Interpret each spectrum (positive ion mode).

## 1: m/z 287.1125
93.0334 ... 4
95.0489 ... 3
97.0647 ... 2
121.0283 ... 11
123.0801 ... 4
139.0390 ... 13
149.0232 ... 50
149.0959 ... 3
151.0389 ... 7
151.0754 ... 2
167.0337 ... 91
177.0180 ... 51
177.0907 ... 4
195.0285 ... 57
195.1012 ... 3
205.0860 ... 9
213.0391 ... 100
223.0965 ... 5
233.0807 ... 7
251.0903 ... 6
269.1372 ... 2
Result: Ion C13H19O7+, likely [M+H]+ of C13H18O7; structure open. RT = 289 s.
Peak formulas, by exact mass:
  251.0903 = C13H15O5+ (2 H2O lost)
  233.0807 = C13H13O4+ (3 H2O lost)
  223.0965 = C12H15O4+ (CH2O2 + H2O lost)
  213.0391 = C9H9O6+ (C4H10O lost)
  205.0860 = C12H13O3+ (CH6O4 lost)
  167.0337 = C8H7O4+
  151.0389 = C8H7O3+
  149.0232 = C8H5O3+
  139.0390 = C7H7O3+
  121.0283 = C7H5O2+

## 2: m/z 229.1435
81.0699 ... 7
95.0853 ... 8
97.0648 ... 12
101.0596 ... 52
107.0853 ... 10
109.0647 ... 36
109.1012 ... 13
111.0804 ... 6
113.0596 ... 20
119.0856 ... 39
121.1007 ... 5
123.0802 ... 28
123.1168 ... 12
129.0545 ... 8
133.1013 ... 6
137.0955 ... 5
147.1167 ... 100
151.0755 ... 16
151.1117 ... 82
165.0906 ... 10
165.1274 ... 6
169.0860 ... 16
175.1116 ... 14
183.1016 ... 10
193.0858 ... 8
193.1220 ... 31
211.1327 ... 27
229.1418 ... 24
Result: Ion C12H21O4+, likely [M+H]+ of C12H20O4; structure open. RT = 278 s.
Peak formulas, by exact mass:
  229.1418 = C12H21O4+ (precursor)
  211.1327 = C12H19O3+ (H2O lost)
  193.1220 = C12H17O2+ (2 H2O lost)
  183.1016 = C10H15O3+ (C2H6O lost)
  175.1116 = C12H15O+ (3 H2O lost)
  169.0860 = C9H13O3+ (C3H8O lost)
  165.1274 = C11H17O+ (CH2O2 + H2O lost)
  165.0906 = C10H13O2+ (C2H8O2 lost)
  151.1117 = C10H15O+ (C2H6O3 lost)
  151.0755 = C9H11O2+ (C3H10O2 lost)
  147.1167 = C11H15+ (CH6O4 lost)
  137.0955 = C9H13O+ (C3H8O3 lost)
  133.1013 = C10H13+ (C2H8O4 lost)
  129.0545 = C6H9O3+
  123.1168 = C9H15+
  121.1007 = C9H13+
  119.0856 = C9H11+
  113.0596 = C6H9O2+
  111.0804 = C7H11O+
  109.1012 = C8H13+
  109.0647 = C7H9O+
  107.0853 = C8H11+
  101.0596 = C5H9O2+
  97.0648 = C6H9O+
  95.0853 = C7H11+
  81.0699 = C6H9+

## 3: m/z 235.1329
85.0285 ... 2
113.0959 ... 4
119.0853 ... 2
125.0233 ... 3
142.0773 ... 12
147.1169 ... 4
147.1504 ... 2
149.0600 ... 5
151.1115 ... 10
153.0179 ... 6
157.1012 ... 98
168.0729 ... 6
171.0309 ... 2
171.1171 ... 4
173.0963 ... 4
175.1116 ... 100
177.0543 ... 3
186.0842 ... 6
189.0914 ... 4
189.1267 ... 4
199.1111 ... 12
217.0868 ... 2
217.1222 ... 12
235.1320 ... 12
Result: The ion is C14H19O3+. RT = 260 s.
Peak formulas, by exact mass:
  235.1320 = C14H19O3+ (precursor)
  217.1222 = C14H17O2+ (H2O lost)
  199.1111 = C14H15O+ (2 H2O lost)
  175.1116 = C12H15O+ (C2H4O2 lost)
  171.1171 = C13H15+ (CH2O2 + H2O lost)
  157.1012 = C12H13+ (C2H6O3 lost)
  151.1115 = C10H15O+ (C4H4O2 lost)
  149.0600 = C9H9O2+ (C5H10O lost)
  142.0773 = C11H10+•
  113.0959 = C7H13O+

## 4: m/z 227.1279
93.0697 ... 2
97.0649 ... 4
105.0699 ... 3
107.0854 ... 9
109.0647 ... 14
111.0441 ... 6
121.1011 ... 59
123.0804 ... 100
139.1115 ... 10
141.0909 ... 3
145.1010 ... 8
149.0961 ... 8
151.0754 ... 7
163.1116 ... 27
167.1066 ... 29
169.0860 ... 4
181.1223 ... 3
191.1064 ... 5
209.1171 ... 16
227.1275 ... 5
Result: Ion C12H19O4+, likely [M+H]+ of C12H18O4; structure open. RT = 268 s.
Peak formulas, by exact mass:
  227.1275 = C12H19O4+ (precursor)
  209.1171 = C12H17O3+ (H2O lost)
  191.1064 = C12H15O2+ (2 H2O lost)
  169.0860 = C9H13O3+ (C3H6O lost)
  167.1066 = C10H15O2+ (C2H4O2 lost)
  163.1116 = C11H15O+ (CH2O2 + H2O lost)
  151.0754 = C9H11O2+ (C3H8O2 lost)
  149.0961 = C10H13O+ (C2H6O3 lost)
  145.1010 = C11H13+ (CH6O4 lost)
  139.1115 = C9H15O+ (C3H4O3 lost)
  121.1011 = C9H13+
  111.0441 = C6H7O2+
  109.0647 = C7H9O+
  107.0854 = C8H11+

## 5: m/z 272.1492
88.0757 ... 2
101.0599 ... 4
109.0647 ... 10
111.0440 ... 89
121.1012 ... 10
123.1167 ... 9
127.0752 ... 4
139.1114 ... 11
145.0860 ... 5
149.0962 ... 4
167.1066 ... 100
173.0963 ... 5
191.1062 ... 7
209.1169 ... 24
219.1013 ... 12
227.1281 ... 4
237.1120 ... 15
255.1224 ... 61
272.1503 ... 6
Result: Ion C13H22NO5+, likely [M+NH4]+ of C13H18O5; structure open. RT = 288 s.
Peak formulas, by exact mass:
  272.1503 = C13H22NO5+ (precursor)
  255.1224 = C13H19O5+ (NH3 lost)
  237.1120 = C13H17O4+ (H2O + NH3 lost)
  227.1281 = C12H19O4+ (CH3NO lost)
  219.1013 = C13H15O3+ (2 H2O + NH3 lost)
  209.1169 = C12H17O3+ (CH5NO2 lost)
  191.1062 = C12H15O2+ (CH7NO3 lost)
  173.0963 = C12H13O+ (CH9NO4 lost)
  167.1066 = C10H15O2+
  149.0962 = C10H13O+
  145.0860 = C7H13O3+
  139.1114 = C9H15O+
  127.0752 = C7H11O2+
  123.1167 = C9H15+
  121.1012 = C9H13+
  111.0440 = C6H7O2+
  109.0647 = C7H9O+

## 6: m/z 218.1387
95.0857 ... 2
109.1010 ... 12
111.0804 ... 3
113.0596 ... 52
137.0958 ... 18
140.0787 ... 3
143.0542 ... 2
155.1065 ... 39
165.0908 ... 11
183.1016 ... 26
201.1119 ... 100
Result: The ion is C10H20NO4+. RT = 286 s.
Peak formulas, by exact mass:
  201.1119 = C10H17O4+ (NH3 lost)
  183.1016 = C10H15O3+ (H2O + NH3 lost)
  165.0908 = C10H13O2+ (2 H2O + NH3 lost)
  155.1065 = C9H15O2+ (CH5NO2 lost)
  137.0958 = C9H13O+ (CH7NO3 lost)
  113.0596 = C6H9O2+
  109.1010 = C8H13+

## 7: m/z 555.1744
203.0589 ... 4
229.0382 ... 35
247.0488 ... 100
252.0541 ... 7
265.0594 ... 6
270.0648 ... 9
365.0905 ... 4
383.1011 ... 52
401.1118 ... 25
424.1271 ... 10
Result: Unassigned. RT = 272 s

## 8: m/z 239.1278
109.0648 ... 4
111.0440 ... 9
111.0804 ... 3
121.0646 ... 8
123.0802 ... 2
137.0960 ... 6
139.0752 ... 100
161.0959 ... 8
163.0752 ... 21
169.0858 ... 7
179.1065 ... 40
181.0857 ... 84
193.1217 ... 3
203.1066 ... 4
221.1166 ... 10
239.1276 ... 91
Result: The ion is C13H19O4+. RT = 287 s.
Peak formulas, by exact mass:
  239.1276 = C13H19O4+ (precursor)
  221.1166 = C13H17O3+ (H2O lost)
  181.0857 = C10H13O3+ (C3H6O lost)
  179.1065 = C11H15O2+ (C2H4O2 lost)
  169.0858 = C9H13O3+ (C4H6O lost)
  163.0752 = C10H11O2+ (C3H8O2 lost)
  161.0959 = C11H13O+ (C2H6O3 lost)
  139.0752 = C8H11O2+
  137.0960 = C9H13O+
  121.0646 = C8H9O+
  111.0440 = C6H7O2+

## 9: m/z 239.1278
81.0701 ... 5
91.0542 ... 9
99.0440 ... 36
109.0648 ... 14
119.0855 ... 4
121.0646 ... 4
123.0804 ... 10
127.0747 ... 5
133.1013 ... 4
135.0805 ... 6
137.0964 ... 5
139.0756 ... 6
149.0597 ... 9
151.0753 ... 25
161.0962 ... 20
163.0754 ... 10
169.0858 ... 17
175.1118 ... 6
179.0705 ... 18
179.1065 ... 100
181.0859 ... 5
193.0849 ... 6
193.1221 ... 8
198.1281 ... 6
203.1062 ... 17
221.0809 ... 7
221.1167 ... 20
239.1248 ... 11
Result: The ion is C13H19O4+. RT = 276 s.
Peak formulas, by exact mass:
  239.1248 = C13H19O4+ (precursor)
  221.1167 = C13H17O3+ (H2O lost)
  203.1062 = C13H15O2+ (2 H2O lost)
  193.1221 = C12H17O2+ (CH2O2 lost)
  193.0849 = C11H13O3+ (C2H6O lost)
  181.0859 = C10H13O3+ (C3H6O lost)
  179.1065 = C11H15O2+ (C2H4O2 lost)
  179.0705 = C10H11O3+ (C3H8O lost)
  175.1118 = C12H15O+ (CH2O2 + H2O lost)
  169.0858 = C9H13O3+ (C4H6O lost)
  163.0754 = C10H11O2+ (C3H8O2 lost)
  161.0962 = C11H13O+ (C2H6O3 lost)
  151.0753 = C9H11O2+ (C4H8O2 lost)
  149.0597 = C9H9O2+ (C4H10O2 lost)
  139.0756 = C8H11O2+
  137.0964 = C9H13O+
  135.0805 = C9H11O+
  127.0747 = C7H11O2+
  109.0648 = C7H9O+
  99.0440 = C5H7O2+
  91.0542 = C7H7+
  81.0701 = C6H9+

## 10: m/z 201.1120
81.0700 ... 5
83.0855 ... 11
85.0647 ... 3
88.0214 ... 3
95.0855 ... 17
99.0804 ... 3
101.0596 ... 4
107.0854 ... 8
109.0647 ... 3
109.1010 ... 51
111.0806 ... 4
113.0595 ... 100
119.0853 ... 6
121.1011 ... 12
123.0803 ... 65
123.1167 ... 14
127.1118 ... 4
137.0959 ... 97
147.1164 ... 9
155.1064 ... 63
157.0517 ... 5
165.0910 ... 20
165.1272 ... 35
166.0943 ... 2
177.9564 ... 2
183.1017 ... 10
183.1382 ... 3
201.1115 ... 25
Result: The ion is C10H17O4+. RT = 290 s.
Peak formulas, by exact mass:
  201.1115 = C10H17O4+ (precursor)
  183.1017 = C10H15O3+ (H2O lost)
  165.0910 = C10H13O2+ (2 H2O lost)
  155.1064 = C9H15O2+ (CH2O2 lost)
  137.0959 = C9H13O+ (CH2O2 + H2O lost)
  127.1118 = C8H15O+ (C2H2O3 lost)
  123.1167 = C9H15+ (CH2O4 lost)
  121.1011 = C9H13+ (CH4O4 lost)
  119.0853 = C9H11+ (CH6O4 lost)
  113.0595 = C6H9O2+ (C4H8O2 lost)
  109.1010 = C8H13+ (C2H4O4 lost)
  107.0854 = C8H11+ (C2H6O4 lost)
  101.0596 = C5H9O2+
  95.0855 = C7H11+
  83.0855 = C6H11+
  81.0700 = C6H9+

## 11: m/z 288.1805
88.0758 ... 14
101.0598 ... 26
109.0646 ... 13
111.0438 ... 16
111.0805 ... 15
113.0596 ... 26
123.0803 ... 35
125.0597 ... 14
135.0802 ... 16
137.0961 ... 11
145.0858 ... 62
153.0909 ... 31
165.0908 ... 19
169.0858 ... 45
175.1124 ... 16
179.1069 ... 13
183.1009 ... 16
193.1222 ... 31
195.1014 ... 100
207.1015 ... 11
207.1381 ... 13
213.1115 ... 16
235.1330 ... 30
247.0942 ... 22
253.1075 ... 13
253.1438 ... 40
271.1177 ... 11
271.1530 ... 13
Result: Ion C14H26NO5+, likely [M+NH4]+ of C14H22O5; structure open. RT = 293 s.
Peak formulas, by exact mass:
  271.1530 = C14H23O5+ (NH3 lost)
  253.1438 = C14H21O4+ (H2O + NH3 lost)
  235.1330 = C14H19O3+ (2 H2O + NH3 lost)
  213.1115 = C11H17O4+ (C3H9NO lost)
  207.1381 = C13H19O2+ (CH7NO3 lost)
  207.1015 = C12H15O3+ (C2H11NO2 lost)
  195.1014 = C11H15O3+ (C3H11NO2 lost)
  193.1222 = C12H17O2+ (C2H9NO3 lost)
  183.1009 = C10H15O3+
  179.1069 = C11H15O2+
  175.1124 = C12H15O+
  169.0858 = C9H13O3+
  153.0909 = C9H13O2+
  145.0858 = C7H13O3+
  137.0961 = C9H13O+
  135.0802 = C9H11O+
  125.0597 = C7H9O2+
  113.0596 = C6H9O2+
  111.0805 = C7H11O+
  111.0438 = C6H7O2+
  109.0646 = C7H9O+
  101.0598 = C5H9O2+

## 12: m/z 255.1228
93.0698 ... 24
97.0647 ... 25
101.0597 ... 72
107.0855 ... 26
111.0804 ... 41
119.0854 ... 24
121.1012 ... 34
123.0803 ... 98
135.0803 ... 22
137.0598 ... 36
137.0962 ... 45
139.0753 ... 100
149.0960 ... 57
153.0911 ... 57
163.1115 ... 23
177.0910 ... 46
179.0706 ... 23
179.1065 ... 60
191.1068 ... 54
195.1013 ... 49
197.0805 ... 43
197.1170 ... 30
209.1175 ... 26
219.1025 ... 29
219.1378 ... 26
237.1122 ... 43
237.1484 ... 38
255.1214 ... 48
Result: The ion is C13H19O5+. RT = 295 s.
Peak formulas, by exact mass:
  255.1214 = C13H19O5+ (precursor)
  237.1122 = C13H17O4+ (H2O lost)
  209.1175 = C12H17O3+ (CH2O2 lost)
  197.1170 = C11H17O3+ (C2H2O2 lost)
  197.0805 = C10H13O4+ (C3H6O lost)
  195.1013 = C11H15O3+ (C2H4O2 lost)
  191.1068 = C12H15O2+ (CH2O2 + H2O lost)
  179.1065 = C11H15O2+ (C2H4O3 lost)
  179.0706 = C10H11O3+ (C3H8O2 lost)
  177.0910 = C11H13O2+ (C2H6O3 lost)
  163.1115 = C11H15O+ (C2H4O4 lost)
  153.0911 = C9H13O2+
  149.0960 = C10H13O+
  139.0753 = C8H11O2+
  137.0962 = C9H13O+
  137.0598 = C8H9O2+
  135.0803 = C9H11O+
  121.1012 = C9H13+
  119.0854 = C9H11+
  111.0804 = C7H11O+
  107.0855 = C8H11+
  101.0597 = C5H9O2+
  97.0647 = C6H9O+
  93.0698 = C7H9+

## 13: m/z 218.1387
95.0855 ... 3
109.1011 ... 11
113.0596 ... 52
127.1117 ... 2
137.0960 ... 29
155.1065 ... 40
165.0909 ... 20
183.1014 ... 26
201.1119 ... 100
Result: The ion is C10H20NO4+. RT = 291 s.
Peak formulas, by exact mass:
  201.1119 = C10H17O4+ (NH3 lost)
  183.1014 = C10H15O3+ (H2O + NH3 lost)
  165.0909 = C10H13O2+ (2 H2O + NH3 lost)
  155.1065 = C9H15O2+ (CH5NO2 lost)
  137.0960 = C9H13O+ (CH7NO3 lost)
  113.0596 = C6H9O2+
  109.1011 = C8H13+

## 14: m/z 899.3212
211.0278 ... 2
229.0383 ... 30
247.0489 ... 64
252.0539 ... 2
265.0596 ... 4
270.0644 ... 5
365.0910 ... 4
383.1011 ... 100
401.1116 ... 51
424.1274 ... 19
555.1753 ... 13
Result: Not annotated. RT = 273 s

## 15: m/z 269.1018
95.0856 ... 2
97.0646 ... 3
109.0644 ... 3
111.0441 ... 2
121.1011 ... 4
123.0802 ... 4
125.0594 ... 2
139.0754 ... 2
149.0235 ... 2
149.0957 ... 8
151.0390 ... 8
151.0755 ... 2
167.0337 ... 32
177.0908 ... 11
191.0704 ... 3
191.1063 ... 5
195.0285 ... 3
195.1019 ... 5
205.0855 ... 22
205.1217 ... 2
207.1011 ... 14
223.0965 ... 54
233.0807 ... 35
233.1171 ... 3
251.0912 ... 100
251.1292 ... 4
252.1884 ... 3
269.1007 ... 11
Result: Ion C13H17O6+, likely [M+H]+ of C13H16O6; structure open. RT = 271 s.
Peak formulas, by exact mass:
  269.1007 = C13H17O6+ (precursor)
  251.0912 = C13H15O5+ (H2O lost)
  233.0807 = C13H13O4+ (2 H2O lost)
  223.0965 = C12H15O4+ (CH2O2 lost)
  207.1011 = C12H15O3+ (CH2O3 lost)
  205.0855 = C12H13O3+ (CH2O2 + H2O lost)
  195.1019 = C11H15O3+ (C2H2O3 lost)
  191.1063 = C12H15O2+ (CH2O4 lost)
  177.0908 = C11H13O2+ (C2H4O4 lost)
  167.0337 = C8H7O4+
  151.0390 = C8H7O3+
  149.0957 = C10H13O+

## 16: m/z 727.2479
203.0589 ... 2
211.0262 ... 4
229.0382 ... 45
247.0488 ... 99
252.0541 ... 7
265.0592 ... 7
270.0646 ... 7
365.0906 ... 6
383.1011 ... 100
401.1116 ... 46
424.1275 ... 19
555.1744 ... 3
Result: Not annotated. RT = 272 s

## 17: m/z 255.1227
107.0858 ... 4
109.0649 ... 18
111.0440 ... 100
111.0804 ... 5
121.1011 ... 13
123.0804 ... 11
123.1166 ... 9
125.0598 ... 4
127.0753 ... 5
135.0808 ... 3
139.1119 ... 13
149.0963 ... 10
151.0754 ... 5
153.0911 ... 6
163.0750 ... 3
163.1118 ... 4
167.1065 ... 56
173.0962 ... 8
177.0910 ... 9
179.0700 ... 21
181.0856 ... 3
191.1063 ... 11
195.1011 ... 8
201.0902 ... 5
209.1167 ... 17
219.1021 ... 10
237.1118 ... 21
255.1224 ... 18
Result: The ion is C13H19O5+. RT = 286 s.
Peak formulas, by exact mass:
  255.1224 = C13H19O5+ (precursor)
  237.1118 = C13H17O4+ (H2O lost)
  219.1021 = C13H15O3+ (2 H2O lost)
  209.1167 = C12H17O3+ (CH2O2 lost)
  201.0902 = C13H13O2+ (3 H2O lost)
  195.1011 = C11H15O3+ (C2H4O2 lost)
  191.1063 = C12H15O2+ (CH2O2 + H2O lost)
  179.0700 = C10H11O3+ (C3H8O2 lost)
  177.0910 = C11H13O2+ (C2H6O3 lost)
  173.0962 = C12H13O+ (CH6O4 lost)
  167.1065 = C10H15O2+ (C3H4O3 lost)
  163.1118 = C11H15O+ (C2H4O4 lost)
  153.0911 = C9H13O2+
  151.0754 = C9H11O2+
  149.0963 = C10H13O+
  139.1119 = C9H15O+
  127.0753 = C7H11O2+
  123.1166 = C9H15+
  121.1011 = C9H13+
  111.0804 = C7H11O+
  111.0440 = C6H7O2+
  109.0649 = C7H9O+

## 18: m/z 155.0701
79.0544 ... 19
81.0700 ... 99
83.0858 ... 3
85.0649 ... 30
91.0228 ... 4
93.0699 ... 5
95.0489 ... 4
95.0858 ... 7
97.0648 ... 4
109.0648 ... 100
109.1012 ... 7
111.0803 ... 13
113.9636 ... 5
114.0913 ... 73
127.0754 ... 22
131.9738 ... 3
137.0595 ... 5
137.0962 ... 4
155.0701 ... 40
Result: The ion is C8H11O3+. RT = 271 s.
Peak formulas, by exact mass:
  155.0701 = C8H11O3+ (precursor)
  137.0595 = C8H9O2+ (H2O lost)
  127.0754 = C7H11O2+ (CO lost)
  111.0803 = C7H11O+ (CO2 lost)
  109.0648 = C7H9O+ (CH2O2 lost)
  93.0699 = C7H9+ (CH2O3 lost)
  85.0649 = C5H9O+ (C3H2O2 lost)
  81.0700 = C6H9+ (C2H2O3 lost)
  79.0544 = C6H7+ (C2H4O3 lost)

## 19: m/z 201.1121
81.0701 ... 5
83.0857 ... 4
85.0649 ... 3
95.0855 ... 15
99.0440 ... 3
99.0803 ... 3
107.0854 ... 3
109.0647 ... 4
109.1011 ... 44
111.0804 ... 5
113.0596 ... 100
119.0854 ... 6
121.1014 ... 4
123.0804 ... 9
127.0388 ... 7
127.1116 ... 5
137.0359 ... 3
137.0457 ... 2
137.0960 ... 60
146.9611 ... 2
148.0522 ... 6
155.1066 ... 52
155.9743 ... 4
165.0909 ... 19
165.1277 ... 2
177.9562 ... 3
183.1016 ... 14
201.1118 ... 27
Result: The ion is C10H17O4+. RT = 296 s.
Peak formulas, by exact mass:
  201.1118 = C10H17O4+ (precursor)
  183.1016 = C10H15O3+ (H2O lost)
  165.0909 = C10H13O2+ (2 H2O lost)
  155.1066 = C9H15O2+ (CH2O2 lost)
  137.0960 = C9H13O+ (CH2O2 + H2O lost)
  127.1116 = C8H15O+ (C2H2O3 lost)
  127.0388 = C6H7O3+ (C4H10O lost)
  119.0854 = C9H11+ (CH6O4 lost)
  113.0596 = C6H9O2+ (C4H8O2 lost)
  111.0804 = C7H11O+ (C3H6O3 lost)
  109.1011 = C8H13+ (C2H4O4 lost)
  95.0855 = C7H11+
  83.0857 = C6H11+
  81.0701 = C6H9+

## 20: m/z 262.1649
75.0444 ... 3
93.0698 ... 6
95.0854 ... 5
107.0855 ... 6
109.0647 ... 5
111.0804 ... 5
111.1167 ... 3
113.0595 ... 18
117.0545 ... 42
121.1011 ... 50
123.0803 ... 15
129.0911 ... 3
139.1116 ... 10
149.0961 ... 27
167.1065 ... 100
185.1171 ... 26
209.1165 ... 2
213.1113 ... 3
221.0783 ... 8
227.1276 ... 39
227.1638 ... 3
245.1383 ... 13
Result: Ion C12H24NO5+, likely [M+NH4]+ of C12H20O5; structure open. RT = 285 s.
Peak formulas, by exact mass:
  245.1383 = C12H21O5+ (NH3 lost)
  227.1276 = C12H19O4+ (H2O + NH3 lost)
  185.1171 = C10H17O3+ (C2H7NO2 lost)
  167.1065 = C10H15O2+ (C2H9NO3 lost)
  149.0961 = C10H13O+
  139.1116 = C9H15O+
  121.1011 = C9H13+
  117.0545 = C5H9O3+
  113.0595 = C6H9O2+
  111.0804 = C7H11O+
  109.0647 = C7H9O+
  107.0855 = C8H11+
  95.0854 = C7H11+
  93.0698 = C7H9+

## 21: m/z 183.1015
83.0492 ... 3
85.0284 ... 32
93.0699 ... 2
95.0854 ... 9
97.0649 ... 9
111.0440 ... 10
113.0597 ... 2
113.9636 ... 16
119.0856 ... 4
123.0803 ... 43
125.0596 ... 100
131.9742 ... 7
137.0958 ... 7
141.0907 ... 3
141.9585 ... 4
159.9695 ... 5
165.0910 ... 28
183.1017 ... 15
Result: Ion C10H15O3+, likely [M+H]+ of C10H14O3; structure open. RT = 266 s.
Peak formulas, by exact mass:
  183.1017 = C10H15O3+ (precursor)
  165.0910 = C10H13O2+ (H2O lost)
  137.0958 = C9H13O+ (CH2O2 lost)
  125.0596 = C7H9O2+ (C3H6O lost)
  119.0856 = C9H11+ (CH2O2 + H2O lost)
  111.0440 = C6H7O2+ (C4H8O lost)
  97.0649 = C6H9O+ (C4H6O2 lost)
  95.0854 = C7H11+ (C3H4O3 lost)
  85.0284 = C4H5O2+ (C6H10O lost)

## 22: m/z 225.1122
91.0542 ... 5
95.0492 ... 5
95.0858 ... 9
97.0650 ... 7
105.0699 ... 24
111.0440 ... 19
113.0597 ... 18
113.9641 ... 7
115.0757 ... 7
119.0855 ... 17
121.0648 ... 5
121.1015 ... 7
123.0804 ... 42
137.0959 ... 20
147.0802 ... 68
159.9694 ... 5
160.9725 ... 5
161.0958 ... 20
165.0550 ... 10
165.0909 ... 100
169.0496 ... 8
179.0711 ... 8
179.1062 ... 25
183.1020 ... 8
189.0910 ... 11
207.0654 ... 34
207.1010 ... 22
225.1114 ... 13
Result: Ion C12H17O4+, likely [M+H]+ of C12H16O4; structure open. RT = 283 s.
Peak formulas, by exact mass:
  225.1114 = C12H17O4+ (precursor)
  207.1010 = C12H15O3+ (H2O lost)
  189.0910 = C12H13O2+ (2 H2O lost)
  183.1020 = C10H15O3+ (C2H2O lost)
  179.1062 = C11H15O2+ (CH2O2 lost)
  179.0711 = C10H11O3+ (C2H6O lost)
  169.0496 = C8H9O4+ (C4H8 lost)
  165.0909 = C10H13O2+ (C2H4O2 lost)
  165.0550 = C9H9O3+ (C3H8O lost)
  161.0958 = C11H13O+ (CH2O2 + H2O lost)
  147.0802 = C10H11O+ (C2H6O3 lost)
  137.0959 = C9H13O+ (C3H4O3 lost)
  121.1015 = C9H13+
  121.0648 = C8H9O+
  119.0855 = C9H11+
  115.0757 = C6H11O2+
  113.0597 = C6H9O2+
  111.0440 = C6H7O2+
  105.0699 = C8H9+
  97.0650 = C6H9O+
  95.0858 = C7H11+
  95.0492 = C6H7O+
  91.0542 = C7H7+

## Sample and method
Acquired on: Q Exactive
Run details: run type: blank
Data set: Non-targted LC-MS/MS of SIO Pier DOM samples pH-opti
